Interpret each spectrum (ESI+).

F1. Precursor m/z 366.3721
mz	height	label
95.0857	182	C7H11+
97.1012	248	C7H13+
109.1015	169	C8H13+
111.1167	195	C8H15+
114.0909	166	C6H12NO+
135.1163	201	C10H15+
149.1317	152	C11H17+
331.3351	519	C24H43+
349.3462	483	C24H45O+
366.3719	999	C24H48NO+ (precursor)
ID: Ion C24H48NO+, likely [M+H]+ of C24H47NO; structure open. Class: Fatty Acyls. Confidence 0.94. Eluted at 33.5 min.

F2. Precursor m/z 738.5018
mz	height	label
95.0854	56	C7H11+
155.0100	154	C3H8O5P+
184.0730	999	C5H15NO4P+
185.0767	131
211.0361	78	C6H12O6P+
313.2730	71	C19H37O3+
314.2764	68
598.4900	85
ID: Composition C41H73NO8P+; not identified further. Class: Glycerophospholipids. Confidence 0.99. Eluted at 36.1 min.

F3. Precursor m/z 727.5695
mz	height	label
146.9816	370	C2H5NaO4P+
522.5239	113	C34H68NO2+
544.5059	999
668.4979	314	C36H72NNaO6P+
ID: Ion C39H81N2NaO6P+, likely [M+Na]+ of C39H81N2O6P; structure open. Class: Sphingolipids. Confidence 0.94. Eluted at 39.2 min.

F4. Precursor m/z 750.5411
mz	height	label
361.2657	224
364.2533	999
387.2842	490
390.2739	888	C24H38O4+•
609.5392	80
732.5420	256
ID: Composition C43H77NO7P+; not identified further. Confidence 0.98. Eluted at 43.1 min.

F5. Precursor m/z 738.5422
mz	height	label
119.0854	193	C9H11+
121.1011	135	C9H13+
129.0545	151	C6H9O3+
133.1011	151	C10H13+
184.0731	347	C5H15NO4P+
186.0776	140
203.1792	252	C15H23+
280.2995	349	C19H38N+
361.2729	999	C23H37O3+
378.2760	582	C19H41NO4P+
ID: Composition C42H77NO7P+; not identified further. Class: Glycerophospholipids. Confidence 1.00. Eluted at 44.7 min.

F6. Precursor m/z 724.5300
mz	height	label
93.0699	113	C7H9+
95.0855	144	C7H11+
119.0854	218	C9H11+
121.1011	132	C9H13+
129.0545	157	C6H9O3+
133.1009	163	C10H13+
203.1790	266	C15H23+
266.2839	377	C18H36N+
361.2728	999	C23H37O3+
364.2603	646	C18H39NO4P+
ID: Composition C41H75NO7P+; not identified further. Class: Glycerophospholipids. Confidence 1.00. Eluted at 45.1 min.

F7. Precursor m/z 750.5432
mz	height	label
93.0697	209	C7H9+
119.0852	259	C9H11+
131.0852	276	C10H11+
133.1010	203	C10H13+
184.0731	502	C5H15NO4P+
294.3152	350	C20H40N+
359.2571	903	C23H35O3+
364.2606	298	C18H39NO4P+
387.2882	999	C25H39O3+
392.2916	586	C20H43NO4P+
ID: Composition C43H77NO7P+; not identified further. Class: Glycerophospholipids. Confidence 1.00. Eluted at 45.2 min.

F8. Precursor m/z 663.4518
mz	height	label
439.2022	237	C26H32O4P+
495.2644	999	C30H40O4P+
551.3275	390	C34H48O4P+
607.3893	52	C38H56O4P+
ID: Level 2: Tris(2,4-di-tert-butylphenyl)phosphate | C42H63O4P | [M+H]+ | C(C)(C)(C)c1cc(C(C)(C)C)ccc1OP(=O)(Oc1ccc(C(C)(C)C)cc1C(C)(C)C)Oc1ccc(C(C)(C)C)cc1C(C)(C)C A positional isomer or stereoisomer could give the same spectrum. Class: Organic phosphoric acids and derivatives. Eluted at 46.8 min.

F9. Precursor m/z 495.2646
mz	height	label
327.0786	166	C18H16O4P+
383.1416	667	C22H24O4P+
384.1447	151
439.2043	999	C26H32O4P+
440.2077	272
495.2668	634	C30H40O4P+ (precursor)
ID: Composition C30H40O4P+; not identified further. Class: Organic phosphoric acids and derivatives. Confidence 1.00. Eluted at 47.2 min.

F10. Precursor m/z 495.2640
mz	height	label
327.0783	168	C18H16O4P+
383.1408	601	C22H24O4P+
384.1449	91
439.2037	999	C26H32O4P+
440.2074	191
495.2662	640	C30H40O4P+ (precursor)
ID: Composition C30H40O4P+; not identified further. Class: Organic phosphoric acids and derivatives. Confidence 1.00. Eluted at 48.2 min.

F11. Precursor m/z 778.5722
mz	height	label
91.0542	51	C7H7+
93.0698	63	C7H9+
95.0854	76	C7H11+
107.0854	49	C8H11+
119.0854	55	C9H11+
121.1010	57	C9H13+
133.1009	50	C10H13+
294.3150	151	C20H40N+
387.2884	999	C25H39O3+
392.2915	265	C20H43NO4P+
ID: Composition C45H81NO7P+; not identified further. Class: Glycerophospholipids. Confidence 1.00. Eluted at 49.2 min.

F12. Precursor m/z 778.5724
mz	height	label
359.2404	41
387.2926	397	C28H37N+•
392.2906	999	C20H43NO4P+
420.3151	190
637.5881	106	C44H77O2+
760.6147	182
ID: Composition C45H81NO7P+; not identified further. Confidence 0.96. Eluted at 51.3 min.

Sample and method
Organism or sample type: Homo sapiens
Acquired on: LTQ Orbitrap Velos
Preparation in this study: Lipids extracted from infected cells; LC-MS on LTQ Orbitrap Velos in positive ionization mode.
Strain: 2B4
Time: 36 h post-infection
Treatment: icSARS-CoV delta ORF6 mutant infection
Material: cells
Method: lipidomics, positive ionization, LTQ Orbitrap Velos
Dose: MOI 5
Study: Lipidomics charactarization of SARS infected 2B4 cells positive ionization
